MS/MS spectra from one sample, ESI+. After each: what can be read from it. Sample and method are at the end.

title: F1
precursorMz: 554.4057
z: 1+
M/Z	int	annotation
93.0701	8	C7H9+
95.0856	13	C7H11+
107.0856	10	C8H11+
119.0858	8	C9H11+
135.0804	8	C9H11O+
156.1021	15	C8H14NO2+
238.1806	9	C14H24NO2+
312.2169	15	C17H30NO4+
444.3473	9	C28H46NO3+ (loss of C3H10O4)
462.3581	9	C28H48NO4+ (loss of C3H8O3)
518.2279	10
518.3848	16	C31H52NO5+ (loss of 2 H2O)
536.3962	23	C31H54NO6+ (loss of H2O)
554.4062	100	C31H56NO7+ precursor
ID: Ion formula C31H56NO7+; adduct and structure open. Retention time: 441 s.

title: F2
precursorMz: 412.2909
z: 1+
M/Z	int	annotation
83.0857	13	C6H11+
89.0598	25	C4H9O2+
97.1013	31	C7H13+
103.0391	17	C4H7O3+
125.0962	59	C8H13O+
133.0861	24	C6H13O3+
155.1068	46	C9H15O2+
157.1225	100	C9H17O2+
239.1488	29	C10H23O6+ (loss of C9H19NO2)
317.1751	12
345.1706	14
359.1860	13
377.1583	16
377.1971	24
ID: Likely formula C19H38O8 ([M+NH4]+, ion C19H42NO8+). Retention time: 442 s.

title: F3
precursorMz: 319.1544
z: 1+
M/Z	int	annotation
95.0492	47	C6H7O+
109.0650	28	C7H9O+
119.0856	22	C9H11+
137.0598	30	C8H9O2+ (loss of C10H14O3)
155.0704	85	C8H11O3+ (loss of C10H12O2)
171.1170	24	C13H15+ (loss of C5H8O5)
213.1271	26	C15H17O+ (loss of C3H6O4)
227.1429	25	C16H19O+ (loss of C2H4O4)
241.1220	23	C16H17O2+ (loss of C2H6O3)
259.1320	28
273.1491	30	C17H21O3+ (loss of CH2O2)
301.1458	51
301.1808	29
319.1540	100	C18H23O5+ precursor
ID: Ion formula C18H23O5+; adduct and structure open. Retention time: 443 s.

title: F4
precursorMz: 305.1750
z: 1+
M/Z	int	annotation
93.0700	42	C7H9+
95.0493	31	C6H7O+
121.0650	100	C8H9O+ (loss of C10H16O3)
135.0805	37	C9H11O+ (loss of C9H14O3)
157.1014	38	C12H13+ (loss of C6H12O4)
185.0963	59	C13H13O+ (loss of C5H12O3)
199.1118	33	C14H15O+ (loss of C4H10O3)
213.0910	39
227.1070	36	C15H15O2+ (loss of C3H10O2)
259.1694	37	C17H23O2+ (loss of CH2O2)
269.0924	38
287.1021	35
287.1644	50	C18H23O3+ (loss of H2O)
305.1750	92	C18H25O4+ precursor
ID: Ion formula C18H25O4+; adduct and structure open. Retention time: 443 s.

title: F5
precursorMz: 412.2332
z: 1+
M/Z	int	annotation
103.0391	39	C4H7O3+
155.1068	100	C9H15O2+
157.1226	26	C9H17O2+
317.1387	27	C18H21O5+ (loss of C3H13NO2)
317.1753	34	C19H25O4+ (loss of C2H9NO3)
331.1909	30	C20H27O4+ (loss of CH7NO3)
345.1703	51	C20H25O5+ (loss of CH9NO2)
359.1858	36	C21H27O5+ (loss of 2 H2O + NH3)
363.1432	32
363.1821	27
377.1581	41
377.1970	71	C21H29O6+ (loss of H2O + NH3)
395.1685	27
395.2082	27
ID: Likely formula C21H30O7 ([M+NH4]+, ion C21H34NO7+). Retention time: 444 s.

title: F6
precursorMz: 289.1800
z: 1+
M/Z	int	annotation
83.0494	9	C5H7O+
85.0650	4	C5H9O+
121.1013	5	C9H13+ (loss of C9H12O3)
135.0805	17	C9H11O+ (loss of C9H14O2)
149.0963	100	C10H13O+ (loss of C8H12O2)
173.0963	5	C12H13O+ (loss of C6H12O2)
177.0912	7	C11H13O2+ (loss of C7H12O)
189.1276	5	C13H17O+ (loss of C5H8O2)
213.1275	11	C15H17O+ (loss of C3H8O2)
229.1586	4	C16H21O+ (loss of C2H4O2)
231.1381	18	C15H19O2+ (loss of C3H6O)
243.1380	4	C16H19O2+ (loss of C2H6O)
271.1699	11	C18H23O2+ (loss of H2O)
289.1805	21	C18H25O3+ precursor
ID: Ion formula C18H25O3+; adduct and structure open. Retention time: 444 s.

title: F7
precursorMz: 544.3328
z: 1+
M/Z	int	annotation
89.0599	17	C4H9O2+
97.0649	7	C6H9O+
99.0442	4
101.0598	3
117.0548	44	C5H9O3+
129.0912	100	C7H13O2+
133.0861	12	C6H13O3+
141.0912	29	C8H13O2+
161.0811	4
177.1126	3
183.1382	12	C11H19O2+
544.3340	3	C24H50NO12+ precursor
ID: Likely formula C24H46O12 ([M+NH4]+, ion C24H50NO12+). Retention time: 445 s.

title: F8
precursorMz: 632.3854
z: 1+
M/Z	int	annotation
83.0858	17	C6H11+
87.0442	5	C4H7O2+
89.0599	11	C4H9O2+
99.0442	9	C5H7O2+
101.0599	5	C5H9O2+
103.0391	14	C4H7O3+
111.0807	19	C7H11O+
117.0548	60	C5H9O3+
133.0861	9	C6H13O3+
143.1069	42	C8H15O2+
155.1069	100	C9H15O2+
161.0812	6	C7H13O4+
184.0737	3
ID: Likely formula C28H54O14 ([M+NH4]+, ion C28H58NO14+). Likely class: Carboxylic acids and derivatives. Retention time: 445 s.

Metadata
Source given for the study: Ocean Environmental Samples
MS platform: Q Exactive
Run details: method: Q Exactive
Dataset: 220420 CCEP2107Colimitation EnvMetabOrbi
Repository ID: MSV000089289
